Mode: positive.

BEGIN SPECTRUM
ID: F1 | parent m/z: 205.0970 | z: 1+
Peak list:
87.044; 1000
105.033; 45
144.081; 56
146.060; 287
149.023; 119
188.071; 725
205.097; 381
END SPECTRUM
The ion is C11H13N2O2+. Class: Indoles and derivatives. Observed at 7.2 min.
Fragment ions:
205.097 = C11H13N2O2+ (precursor)
188.071 = C11H10NO2+ (loss of NH3)
146.060 = C9H8NO+ (loss of C2H5NO)
144.081 = C10H10N+ (loss of CH3NO2)
105.033 = C7H5O+
87.044 = C4H7O2+

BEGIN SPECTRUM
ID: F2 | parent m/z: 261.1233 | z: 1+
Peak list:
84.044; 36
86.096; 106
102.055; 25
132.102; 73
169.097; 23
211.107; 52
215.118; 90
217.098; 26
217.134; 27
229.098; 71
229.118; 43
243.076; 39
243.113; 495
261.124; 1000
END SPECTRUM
The ion is C14H17N2O3+. Observed at 7.3 min.
Fragment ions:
261.124 = C14H17N2O3+ (precursor)
243.113 = C14H15N2O2+ (loss of H2O)
229.098 = C13H13N2O2+ (loss of CH4O)
217.134 = C13H17N2O+ (loss of CO2)
217.098 = C12H13N2O2+ (loss of C2H4O)
215.118 = C13H15N2O+ (loss of CH2O2)
211.107 = C10H15N2O3+ (loss of C4H2)
169.097 = C8H13N2O2+ (loss of C6H4O)
102.055 = C4H8NO2+
86.096 = C5H12N+
84.044 = C4H6NO+

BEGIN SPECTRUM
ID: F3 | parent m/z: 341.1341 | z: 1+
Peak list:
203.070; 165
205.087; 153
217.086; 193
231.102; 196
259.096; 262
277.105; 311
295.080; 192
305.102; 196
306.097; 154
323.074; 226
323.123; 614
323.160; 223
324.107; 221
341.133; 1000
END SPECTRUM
The ion is C15H21N2O7+. This ion alone may not settle the call. Observed at 7.6 min.
Fragment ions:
341.133 = C15H21N2O7+ (precursor)
324.107 = C15H18NO7+ (loss of NH3)
323.123 = C15H19N2O6+ (loss of H2O)
306.097 = C15H16NO6+ (loss of H2O + NH3)
231.102 = C14H15O3+
217.086 = C13H13O3+
205.087 = C12H13O3+
203.070 = C12H11O3+

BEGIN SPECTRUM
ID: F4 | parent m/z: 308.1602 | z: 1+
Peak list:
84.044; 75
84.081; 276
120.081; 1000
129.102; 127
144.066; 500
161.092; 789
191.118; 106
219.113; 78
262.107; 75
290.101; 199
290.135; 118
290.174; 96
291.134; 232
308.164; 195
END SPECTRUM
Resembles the [M+H]+ spectrum of Phe-Gln (NC(=O)CCC(NC(=O)C(N)Cc1ccccc1)C(=O)O, m/z 294.1448); the precursor differs by +CH2. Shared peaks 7, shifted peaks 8. Ion C15H22N3O4+, neutral C15H21N3O4. The scaffold is a hypothesis. Observed at 7.7 min.
Fragment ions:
308.164 = C15H22N3O4+ (precursor)
291.134 = C15H19N2O4+ (loss of NH3)
219.113 = C12H15N2O2+ (loss of C3H7NO2)
191.118 = C11H15N2O+
161.092 = C6H13N2O3+
144.066 = C6H10NO3+
129.102 = C6H13N2O+
120.081 = C8H10N+
84.081 = C5H10N+
84.044 = C4H6NO+

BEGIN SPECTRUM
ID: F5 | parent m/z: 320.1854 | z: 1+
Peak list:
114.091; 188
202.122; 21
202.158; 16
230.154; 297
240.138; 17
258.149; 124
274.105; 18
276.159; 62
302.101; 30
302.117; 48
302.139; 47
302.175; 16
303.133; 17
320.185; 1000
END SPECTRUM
The ion is C18H26NO4+. Observed at 7.7 min.
Fragment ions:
320.185 = C18H26NO4+ (precursor)
302.175 = C18H24NO3+ (loss of H2O)
276.159 = C16H22NO3+ (loss of C2H4O)
258.149 = C16H20NO2+ (loss of C2H6O2)
240.138 = C16H18NO+ (loss of C2H8O3)
230.154 = C15H20NO+ (loss of C3H6O3)
202.158 = C14H20N+
202.122 = C13H16NO+
114.091 = C6H12NO+

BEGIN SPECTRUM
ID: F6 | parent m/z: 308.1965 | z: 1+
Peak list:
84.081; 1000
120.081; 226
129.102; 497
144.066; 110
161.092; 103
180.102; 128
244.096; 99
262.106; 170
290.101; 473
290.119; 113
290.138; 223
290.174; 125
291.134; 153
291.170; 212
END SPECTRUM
Likely formula C16H25N3O3 ([M+H]+, ion C16H26N3O3+). Class: Carboxylic acids and derivatives. Observed at 7.8 min.
Fragment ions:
291.170 = C16H23N2O3+ (loss of NH3)
180.102 = C10H14NO2+
161.092 = C6H13N2O3+
144.066 = C6H10NO3+
129.102 = C6H13N2O+
120.081 = C8H10N+
84.081 = C5H10N+
Candidates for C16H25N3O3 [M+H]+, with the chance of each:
COC(=O)C(Cc1ccccc1)NC(=O)C(N)CCCCN: 0.44
2-[[(2R)-2,6-diaminohexanoyl]amino]-4-phenylbutanoic acid, NCCCCC(N)C(=O)NC(CCc1ccccc1)C(=O)O: 0.03
something else: 0.53

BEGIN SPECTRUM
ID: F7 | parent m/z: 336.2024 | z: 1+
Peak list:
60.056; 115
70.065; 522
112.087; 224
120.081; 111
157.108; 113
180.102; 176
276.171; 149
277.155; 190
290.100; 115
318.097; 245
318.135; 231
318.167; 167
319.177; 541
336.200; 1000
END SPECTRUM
Likely formula C16H25N5O3 ([M+H]+, ion C16H26N5O3+). Class: Carboxylic acids and derivatives. Observed at 8.0 min.
Fragment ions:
336.200 = C16H26N5O3+ (precursor)
319.177 = C16H23N4O3+ (loss of NH3)
277.155 = C15H21N2O3+ (loss of CH5N3)
276.171 = C15H22N3O2+ (loss of CH4N2O)
180.102 = C10H14NO2+
157.108 = C6H13N4O+
120.081 = C8H10N+
112.087 = C5H10N3+
70.065 = C4H8N+

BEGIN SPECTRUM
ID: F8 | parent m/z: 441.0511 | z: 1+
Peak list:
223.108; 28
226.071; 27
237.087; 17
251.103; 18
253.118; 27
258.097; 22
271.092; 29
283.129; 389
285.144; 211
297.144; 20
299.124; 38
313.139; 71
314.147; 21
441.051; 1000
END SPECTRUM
Not annotated. Observed at 8.1 min.

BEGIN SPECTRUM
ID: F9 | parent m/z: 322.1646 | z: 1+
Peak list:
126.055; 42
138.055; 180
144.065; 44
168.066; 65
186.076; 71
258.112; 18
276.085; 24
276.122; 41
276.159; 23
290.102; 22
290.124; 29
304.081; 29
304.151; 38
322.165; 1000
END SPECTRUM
The ion is C17H24NO5+. Observed at 8.3 min.
Fragment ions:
322.165 = C17H24NO5+ (precursor)
276.159 = C16H22NO3+ (loss of CH2O2)
258.112 = C15H16NO3+ (loss of C2H8O2)
186.076 = C8H12NO4+
168.066 = C8H10NO3+
144.065 = C6H10NO3+
138.055 = C7H8NO2+
126.055 = C6H8NO2+

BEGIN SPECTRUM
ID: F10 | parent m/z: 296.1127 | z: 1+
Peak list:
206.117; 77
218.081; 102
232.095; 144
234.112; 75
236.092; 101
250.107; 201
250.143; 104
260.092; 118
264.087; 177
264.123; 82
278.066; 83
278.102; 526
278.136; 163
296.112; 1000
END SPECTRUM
The ion is C14H18NO6+. Observed at 8.9 min.
Fragment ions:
296.112 = C14H18NO6+ (precursor)
278.102 = C14H16NO5+ (loss of H2O)
264.087 = C13H14NO5+ (loss of CH4O)
260.092 = C14H14NO4+ (loss of 2 H2O)
250.107 = C13H16NO4+ (loss of CH2O2)
236.092 = C12H14NO4+ (loss of C2H4O2)
234.112 = C13H16NO3+ (loss of CH2O3)
218.081 = C12H12NO3+ (loss of C2H6O3)
206.117 = C12H16NO2+ (loss of C2H2O4)

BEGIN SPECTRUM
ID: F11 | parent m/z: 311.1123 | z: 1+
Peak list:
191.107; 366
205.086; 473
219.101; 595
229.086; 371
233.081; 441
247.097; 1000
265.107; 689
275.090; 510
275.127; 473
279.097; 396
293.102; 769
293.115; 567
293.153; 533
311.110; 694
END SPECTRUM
Likely formula C15H18O7 ([M+H]+, ion C15H19O7+). Observed at 9.0 min.
Fragment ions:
311.110 = C15H19O7+ (precursor)
293.102 = C15H17O6+ (loss of H2O)
265.107 = C14H17O5+ (loss of CH2O2)
247.097 = C14H15O4+ (loss of CH2O2 + H2O)
233.081 = C13H13O4+ (loss of C2H6O3)
229.086 = C14H13O3+ (loss of CH6O4)
219.101 = C13H15O3+ (loss of C2H4O4)
205.086 = C12H13O3+
191.107 = C12H15O2+

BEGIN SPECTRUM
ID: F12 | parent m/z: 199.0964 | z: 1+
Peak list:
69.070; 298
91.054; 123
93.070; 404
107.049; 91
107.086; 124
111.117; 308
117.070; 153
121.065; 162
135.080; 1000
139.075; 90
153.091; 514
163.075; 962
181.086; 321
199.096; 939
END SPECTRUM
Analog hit: Hydroxyphenyllactic acid | O=C(O)C(O)Cc1ccc(O)cc1 | [M+H]+ | delta +16.0313 | +CH4. (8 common, 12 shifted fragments) Likely C10H14O4, observed as [M+H]+. The link is tentative. Observed at 9.2 min.
Fragment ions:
199.096 = C10H15O4+ (precursor)
181.086 = C10H13O3+ (loss of H2O)
163.075 = C10H11O2+ (loss of 2 H2O)
153.091 = C9H13O2+ (loss of CH2O2)
139.075 = C8H11O2+ (loss of C2H4O2)
135.080 = C9H11O+ (loss of CH2O2 + H2O)
121.065 = C8H9O+ (loss of C2H6O3)
111.117 = C8H15+ (loss of C2O4)
107.086 = C8H11+ (loss of C2H4O4)
107.049 = C7H7O+ (loss of C3H8O3)
93.070 = C7H9+
91.054 = C7H7+

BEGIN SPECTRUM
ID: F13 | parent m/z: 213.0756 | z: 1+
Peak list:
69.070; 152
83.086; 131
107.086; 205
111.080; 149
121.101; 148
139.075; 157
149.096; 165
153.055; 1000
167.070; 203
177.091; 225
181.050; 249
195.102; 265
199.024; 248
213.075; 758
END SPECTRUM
The ion is C10H13O5+. Observed at 9.3 min.
Fragment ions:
213.075 = C10H13O5+ (precursor)
181.050 = C9H9O4+ (loss of CH4O)
167.070 = C9H11O3+ (loss of CH2O2)
153.055 = C8H9O3+ (loss of C2H4O2)
139.075 = C8H11O2+ (loss of C2H2O3)
111.080 = C7H11O+
107.086 = C8H11+
83.086 = C6H11+
69.070 = C5H9+

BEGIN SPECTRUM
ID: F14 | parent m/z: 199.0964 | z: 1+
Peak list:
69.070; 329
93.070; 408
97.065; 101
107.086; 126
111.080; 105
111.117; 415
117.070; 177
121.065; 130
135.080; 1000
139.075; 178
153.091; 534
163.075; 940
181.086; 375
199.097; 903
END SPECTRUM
Level 3: related to the [M+H]+ ion of Hydroxyphenyllactic acid, O=C(O)C(O)Cc1ccc(O)cc1, with +CH4 (+16.0313 Da). (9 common, 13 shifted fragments) So [M+H]+ of C10H14O4. Treat the relationship as a lead only. Observed at 9.5 min.
Fragment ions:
199.097 = C10H15O4+ (precursor)
181.086 = C10H13O3+ (loss of H2O)
163.075 = C10H11O2+ (loss of 2 H2O)
153.091 = C9H13O2+ (loss of CH2O2)
139.075 = C8H11O2+ (loss of C2H4O2)
135.080 = C9H11O+ (loss of CH2O2 + H2O)
121.065 = C8H9O+ (loss of C2H6O3)
111.117 = C8H15+ (loss of C2O4)
111.080 = C7H11O+ (loss of C3H4O3)
107.086 = C8H11+ (loss of C2H4O4)
97.065 = C6H9O+
93.070 = C7H9+

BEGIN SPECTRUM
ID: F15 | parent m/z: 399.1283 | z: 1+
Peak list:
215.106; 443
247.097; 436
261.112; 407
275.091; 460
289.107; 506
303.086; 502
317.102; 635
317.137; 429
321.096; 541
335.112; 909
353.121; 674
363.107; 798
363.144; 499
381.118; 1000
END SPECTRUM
Likely formula C18H22O10 ([M+H]+, ion C18H23O10+). Observed at 11.0 min.
Fragment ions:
381.118 = C18H21O9+ (loss of H2O)
363.107 = C18H19O8+ (loss of 2 H2O)
335.112 = C17H19O7+ (loss of CH2O2 + H2O)
321.096 = C16H17O7+ (loss of C2H6O3)
317.102 = C17H17O6+ (loss of CH6O4)
303.086 = C16H15O6+ (loss of C2H8O4)
289.107 = C16H17O5+
261.112 = C15H17O4+
247.097 = C14H15O4+
215.106 = C14H15O2+

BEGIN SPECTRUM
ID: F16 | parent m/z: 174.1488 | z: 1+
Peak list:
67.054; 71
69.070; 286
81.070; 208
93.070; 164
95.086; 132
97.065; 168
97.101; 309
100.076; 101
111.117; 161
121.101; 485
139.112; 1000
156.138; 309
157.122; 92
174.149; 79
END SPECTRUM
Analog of Allyl hexanoate (C=CCOC(=O)CCCCC); mass difference +17.0265, +H3N. 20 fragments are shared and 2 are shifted. That gives C9H20NO2+. Most simply ammonia added, most simply the ammonium adduct of the same compound, position undetermined. The formula is firmer than the structure. Observed at 11.2 min.
Fragment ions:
174.149 = C9H20NO2+ (precursor)
157.122 = C9H17O2+ (loss of NH3)
156.138 = C9H18NO+ (loss of H2O)
139.112 = C9H15O+ (loss of H2O + NH3)
121.101 = C9H13+ (loss of 2 H2O + NH3)
111.117 = C8H15+ (loss of CH5NO2)
100.076 = C5H10NO+ (loss of C4H10O)
97.101 = C7H13+ (loss of C2H7NO2)
97.065 = C6H9O+ (loss of C3H11NO)
95.086 = C7H11+ (loss of C2H9NO2)
93.070 = C7H9+ (loss of C2H11NO2)
81.070 = C6H9+ (loss of C3H11NO2)
69.070 = C5H9+
67.054 = C5H7+

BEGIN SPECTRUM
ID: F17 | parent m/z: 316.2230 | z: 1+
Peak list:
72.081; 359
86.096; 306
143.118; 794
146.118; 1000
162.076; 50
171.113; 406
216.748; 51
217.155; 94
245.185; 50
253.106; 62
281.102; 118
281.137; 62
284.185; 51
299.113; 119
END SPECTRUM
Likely formula C15H29N3O4 ([M+H]+, ion C15H30N3O4+). Observed at 11.3 min.
Fragment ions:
217.155 = C10H21N2O3+ (loss of C5H9NO)
171.113 = C8H15N2O2+
162.076 = C6H12NO4+
146.118 = C7H16NO2+
143.118 = C7H15N2O+
86.096 = C5H12N+
72.081 = C4H10N+

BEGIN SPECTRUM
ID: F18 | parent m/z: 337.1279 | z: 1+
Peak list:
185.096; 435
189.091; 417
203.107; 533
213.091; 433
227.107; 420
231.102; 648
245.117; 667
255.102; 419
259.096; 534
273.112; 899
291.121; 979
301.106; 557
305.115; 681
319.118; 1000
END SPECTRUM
The ion is C17H21O7+. Observed at 11.4 min.
Fragment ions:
319.118 = C17H19O6+ (loss of H2O)
273.112 = C16H17O4+ (loss of CH2O2 + H2O)
259.096 = C15H15O4+ (loss of C2H6O3)
255.102 = C16H15O3+ (loss of CH6O4)
245.117 = C15H17O3+ (loss of C2H4O4)
231.102 = C14H15O3+
227.107 = C15H15O2+
213.091 = C14H13O2+
203.107 = C13H15O2+
189.091 = C12H13O2+
185.096 = C13H13O+

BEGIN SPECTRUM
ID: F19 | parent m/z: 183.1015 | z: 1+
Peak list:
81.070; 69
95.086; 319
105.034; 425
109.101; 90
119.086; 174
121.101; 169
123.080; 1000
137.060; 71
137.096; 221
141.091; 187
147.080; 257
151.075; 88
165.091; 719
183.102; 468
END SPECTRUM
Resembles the [M+H]+ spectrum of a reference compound (COc1ccc(OC)c(CCN)c1, m/z 182.1176); the precursor differs by +O -HN. 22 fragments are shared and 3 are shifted. That gives C10H14O3 ([M+H]+). The formula is firmer than the structure. Observed at 11.5 min.
Fragment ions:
183.102 = C10H15O3+ (precursor)
165.091 = C10H13O2+ (loss of H2O)
151.075 = C9H11O2+ (loss of CH4O)
147.080 = C10H11O+ (loss of 2 H2O)
141.091 = C8H13O2+ (loss of C2H2O)
137.096 = C9H13O+ (loss of CH2O2)
123.080 = C8H11O+ (loss of C2H4O2)
121.101 = C9H13+ (loss of CH2O3)
119.086 = C9H11+ (loss of CH2O2 + H2O)
109.101 = C8H13+ (loss of C2H2O3)
105.034 = C7H5O+ (loss of C3H10O2)
95.086 = C7H11+ (loss of C3H4O3)
81.070 = C6H9+

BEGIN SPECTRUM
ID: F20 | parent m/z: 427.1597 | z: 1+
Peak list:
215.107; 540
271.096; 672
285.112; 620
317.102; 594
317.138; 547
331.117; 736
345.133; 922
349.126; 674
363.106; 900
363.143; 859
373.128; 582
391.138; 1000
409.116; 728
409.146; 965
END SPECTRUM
Likely formula C20H26O10 ([M+H]+, ion C20H27O10+). Observed at 11.7 min.
Fragment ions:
391.138 = C20H23O8+ (loss of 2 H2O)
373.128 = C20H21O7+ (loss of 3 H2O)
345.133 = C19H21O6+ (loss of CH6O4)
331.117 = C18H19O6+ (loss of C2H8O4)
317.138 = C18H21O5+
317.102 = C17H17O6+
285.112 = C17H17O4+
215.107 = C14H15O2+

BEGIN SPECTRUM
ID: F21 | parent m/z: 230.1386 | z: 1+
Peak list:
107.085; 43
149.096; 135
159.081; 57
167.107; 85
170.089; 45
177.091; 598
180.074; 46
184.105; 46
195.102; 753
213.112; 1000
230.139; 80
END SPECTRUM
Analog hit: Isolactarorufin | CC1(C)CC2C(C1)C(C)(O)C13CC1(COC3=O)C2O | [M+NH4]+ | delta -54.0470 | -C4H6. 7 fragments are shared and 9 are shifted. That gives C11H16O4 ([M+NH4]+). The scaffold is a hypothesis. Observed at 11.9 min.
Fragment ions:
230.139 = C11H20NO4+ (precursor)
213.112 = C11H17O4+ (loss of NH3)
195.102 = C11H15O3+ (loss of H2O + NH3)
177.091 = C11H13O2+ (loss of 2 H2O + NH3)
167.107 = C10H15O2+ (loss of CH5NO2)
159.081 = C11H11O+ (loss of H9NO3)
149.096 = C10H13O+ (loss of CH7NO3)
107.085 = C8H11+

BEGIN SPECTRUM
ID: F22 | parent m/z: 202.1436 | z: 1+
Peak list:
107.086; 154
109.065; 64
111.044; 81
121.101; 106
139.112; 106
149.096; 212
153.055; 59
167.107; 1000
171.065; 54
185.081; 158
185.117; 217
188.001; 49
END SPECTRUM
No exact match. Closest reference: gamma-Decalactone, CCCCCCC1CCC(=O)O1 ([M+NH4]+ 188.1645), shifted by +13.9793 (+O -H2). 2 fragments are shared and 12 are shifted. So [M+NH4]+ of C10H16O3. The formula is firmer than the structure. Observed at 11.9 min.
Fragment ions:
185.117 = C10H17O3+ (loss of NH3)
167.107 = C10H15O2+ (loss of H2O + NH3)
149.096 = C10H13O+ (loss of 2 H2O + NH3)
111.044 = C6H7O2+ (loss of C4H13NO)
109.065 = C7H9O+ (loss of C3H11NO2)
107.086 = C8H11+ (loss of C2H9NO3)

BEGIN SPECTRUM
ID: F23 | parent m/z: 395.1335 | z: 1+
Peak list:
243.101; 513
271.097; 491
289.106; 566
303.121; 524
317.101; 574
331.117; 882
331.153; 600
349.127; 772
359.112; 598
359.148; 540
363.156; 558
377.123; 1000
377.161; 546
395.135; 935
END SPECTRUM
Likely formula C19H22O9 ([M+H]+, ion C19H23O9+). Observed at 12.1 min.
Fragment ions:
395.135 = C19H23O9+ (precursor)
377.123 = C19H21O8+ (loss of H2O)
359.112 = C19H19O7+ (loss of 2 H2O)
317.101 = C17H17O6+ (loss of C2H6O3)
289.106 = C16H17O5+
271.097 = C16H15O4+
243.101 = C15H15O3+

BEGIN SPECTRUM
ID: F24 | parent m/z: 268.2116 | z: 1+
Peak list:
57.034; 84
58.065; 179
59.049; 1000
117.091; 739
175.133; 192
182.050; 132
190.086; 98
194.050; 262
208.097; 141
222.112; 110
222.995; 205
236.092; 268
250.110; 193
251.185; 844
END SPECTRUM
Likely formula C12H26O5 ([M+NH4]+, ion C12H30NO5+). Class: Organooxygen compounds. Observed at 12.1 min.
Fragment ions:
251.185 = C12H27O5+ (loss of NH3)
175.133 = C9H19O3+ (loss of C3H11NO2)
117.091 = C6H13O2+
59.049 = C3H7O+
57.034 = C3H5O+
Candidates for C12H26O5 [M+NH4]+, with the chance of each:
3-[3-[3-(3-hydroxypropoxy)propoxy]propoxy]propan-1-ol, OCCCOCCCOCCCOCCCO: 0.09
Tetrapropylene glycol, CC(O)COC(C)COC(C)COC(C)CO: 0.04
something else: 0.87

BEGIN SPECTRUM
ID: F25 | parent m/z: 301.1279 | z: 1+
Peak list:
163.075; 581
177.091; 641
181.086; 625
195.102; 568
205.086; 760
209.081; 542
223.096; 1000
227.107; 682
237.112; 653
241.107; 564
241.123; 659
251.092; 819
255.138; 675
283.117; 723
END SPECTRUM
The ion is C14H21O7+. Observed at 12.8 min.
Fragment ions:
283.117 = C14H19O6+ (loss of H2O)
251.092 = C13H15O5+ (loss of CH6O2)
241.107 = C12H17O5+ (loss of C2H4O2)
237.112 = C13H17O4+ (loss of CH2O2 + H2O)
223.096 = C12H15O4+ (loss of C2H6O3)
209.081 = C11H13O4+ (loss of C3H8O3)
205.086 = C12H13O3+ (loss of C2H8O4)
195.102 = C11H15O3+
181.086 = C10H13O3+
177.091 = C11H13O2+
163.075 = C10H11O2+

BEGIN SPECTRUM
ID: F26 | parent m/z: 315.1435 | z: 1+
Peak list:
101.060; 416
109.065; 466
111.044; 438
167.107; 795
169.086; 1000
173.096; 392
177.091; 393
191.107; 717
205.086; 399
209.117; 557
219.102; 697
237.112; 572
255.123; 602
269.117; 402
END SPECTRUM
Likely formula C15H22O7 ([M+H]+, ion C15H23O7+). Observed at 13.4 min.
Fragment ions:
255.123 = C13H19O5+ (loss of C2H4O2)
237.112 = C13H17O4+ (loss of C2H6O3)
219.102 = C13H15O3+ (loss of C2H8O4)
209.117 = C12H17O3+
205.086 = C12H13O3+
191.107 = C12H15O2+
177.091 = C11H13O2+
173.096 = C12H13O+
169.086 = C9H13O3+
167.107 = C10H15O2+
111.044 = C6H7O2+
109.065 = C7H9O+
101.060 = C5H9O2+

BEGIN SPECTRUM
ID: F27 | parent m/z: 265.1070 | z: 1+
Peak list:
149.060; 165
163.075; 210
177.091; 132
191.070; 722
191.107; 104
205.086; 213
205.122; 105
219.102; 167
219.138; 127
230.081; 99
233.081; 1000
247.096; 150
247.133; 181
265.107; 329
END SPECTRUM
The ion is C14H17O5+. Observed at 13.6 min.
Fragment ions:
265.107 = C14H17O5+ (precursor)
247.096 = C14H15O4+ (loss of H2O)
233.081 = C13H13O4+ (loss of CH4O)
219.102 = C13H15O3+ (loss of CH2O2)
205.086 = C12H13O3+ (loss of C2H4O2)
191.107 = C12H15O2+ (loss of C2H2O3)
191.070 = C11H11O3+ (loss of C3H6O2)
177.091 = C11H13O2+ (loss of C3H4O3)
163.075 = C10H11O2+
149.060 = C9H9O2+

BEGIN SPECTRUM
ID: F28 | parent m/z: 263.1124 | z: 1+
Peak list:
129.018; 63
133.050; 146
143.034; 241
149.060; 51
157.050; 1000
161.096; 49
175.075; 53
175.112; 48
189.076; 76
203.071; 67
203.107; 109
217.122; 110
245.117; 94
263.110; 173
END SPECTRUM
Likely formula C11H18O7 ([M+H]+, ion C11H19O7+). Class: Carboxylic acids and derivatives. Observed at 13.9 min.
Fragment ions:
263.110 = C11H19O7+ (precursor)
189.076 = C8H13O5+ (loss of C3H6O2)
157.050 = C7H9O4+
149.060 = C9H9O2+
143.034 = C6H7O4+
133.050 = C5H9O4+
129.018 = C5H5O4+

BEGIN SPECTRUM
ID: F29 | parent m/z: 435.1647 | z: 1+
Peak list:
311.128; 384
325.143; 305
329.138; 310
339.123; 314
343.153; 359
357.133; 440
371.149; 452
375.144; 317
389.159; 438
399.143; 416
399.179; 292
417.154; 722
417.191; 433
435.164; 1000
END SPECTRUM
Likely formula C22H26O9 ([M+H]+, ion C22H27O9+). Class: Prenol lipids. Observed at 14.0 min.
Fragment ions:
435.164 = C22H27O9+ (precursor)
417.154 = C22H25O8+ (loss of H2O)
399.143 = C22H23O7+ (loss of 2 H2O)
389.159 = C21H25O7+ (loss of CH2O2)
375.144 = C20H23O7+ (loss of C2H4O2)
371.149 = C21H23O6+ (loss of CH2O2 + H2O)
357.133 = C20H21O6+ (loss of C2H6O3)
343.153 = C20H23O5+ (loss of C2H4O4)
339.123 = C20H19O5+ (loss of C2H8O4)
329.138 = C19H21O5+
325.143 = C20H21O4+
311.128 = C19H19O4+

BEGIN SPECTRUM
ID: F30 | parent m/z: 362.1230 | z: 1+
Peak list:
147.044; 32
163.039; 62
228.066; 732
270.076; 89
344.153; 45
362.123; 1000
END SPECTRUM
Likely formula C18H19NO7 ([M+H]+, ion C18H20NO7+). Observed at 14.1 min.
Fragment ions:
362.123 = C18H20NO7+ (precursor)
270.076 = C15H12NO4+ (loss of C3H8O3)
228.066 = C13H10NO3+
163.039 = C9H7O3+
147.044 = C9H7O2+

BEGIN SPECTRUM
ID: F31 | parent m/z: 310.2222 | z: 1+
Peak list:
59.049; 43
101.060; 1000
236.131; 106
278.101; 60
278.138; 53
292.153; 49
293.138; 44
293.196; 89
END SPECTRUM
Likely formula C14H28O6 ([M+NH4]+, ion C14H32NO6+). Observed at 14.4 min.
Fragment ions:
293.196 = C14H29O6+ (loss of NH3)
101.060 = C5H9O2+
59.049 = C3H7O+

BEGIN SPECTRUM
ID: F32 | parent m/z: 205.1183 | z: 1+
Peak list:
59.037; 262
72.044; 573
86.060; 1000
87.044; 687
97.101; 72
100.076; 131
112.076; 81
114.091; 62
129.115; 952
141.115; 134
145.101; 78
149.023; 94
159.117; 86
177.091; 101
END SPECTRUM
Likely formula C8H16N2O4 ([M+H]+, ion C8H17N2O4+). Observed at 14.8 min.
Fragment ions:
114.091 = C6H12NO+ (loss of C2H5NO3)
112.076 = C6H10NO+ (loss of C2H7NO3)
100.076 = C5H10NO+
97.101 = C7H13+
87.044 = C4H7O2+
86.060 = C4H8NO+
72.044 = C3H6NO+
Candidates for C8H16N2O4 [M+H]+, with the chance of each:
(8-amino-8-oxooctyl) nitrate, NC(=O)CCCCCCCO[N+](=O)[O-]: 0.37
something else: 0.63

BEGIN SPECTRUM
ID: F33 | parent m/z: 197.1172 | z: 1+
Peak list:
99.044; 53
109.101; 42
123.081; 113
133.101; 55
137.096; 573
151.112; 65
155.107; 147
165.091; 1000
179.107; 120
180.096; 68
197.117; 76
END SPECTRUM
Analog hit: Vanylglycol | COc1cc(C(O)CO)ccc1O | [M+H-H2O]+ | delta +30.0470 | +C2H6. 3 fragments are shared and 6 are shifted. That gives C11H17O3+. Treat the relationship as a lead only. Observed at 14.8 min.
Fragment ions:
197.117 = C11H17O3+ (precursor)
179.107 = C11H15O2+ (loss of H2O)
165.091 = C10H13O2+ (loss of CH4O)
155.107 = C9H15O2+ (loss of C2H2O)
151.112 = C10H15O+ (loss of CH2O2)
137.096 = C9H13O+ (loss of C2H4O2)
123.081 = C8H11O+ (loss of C3H6O2)
109.101 = C8H13+ (loss of C3H4O3)

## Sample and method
Source given for the study: environmental samples
Sample metadata: method: laboratory 24; material: marine dissolved organic matter, PPL extract; extract: PPL solid-phase extraction
Study: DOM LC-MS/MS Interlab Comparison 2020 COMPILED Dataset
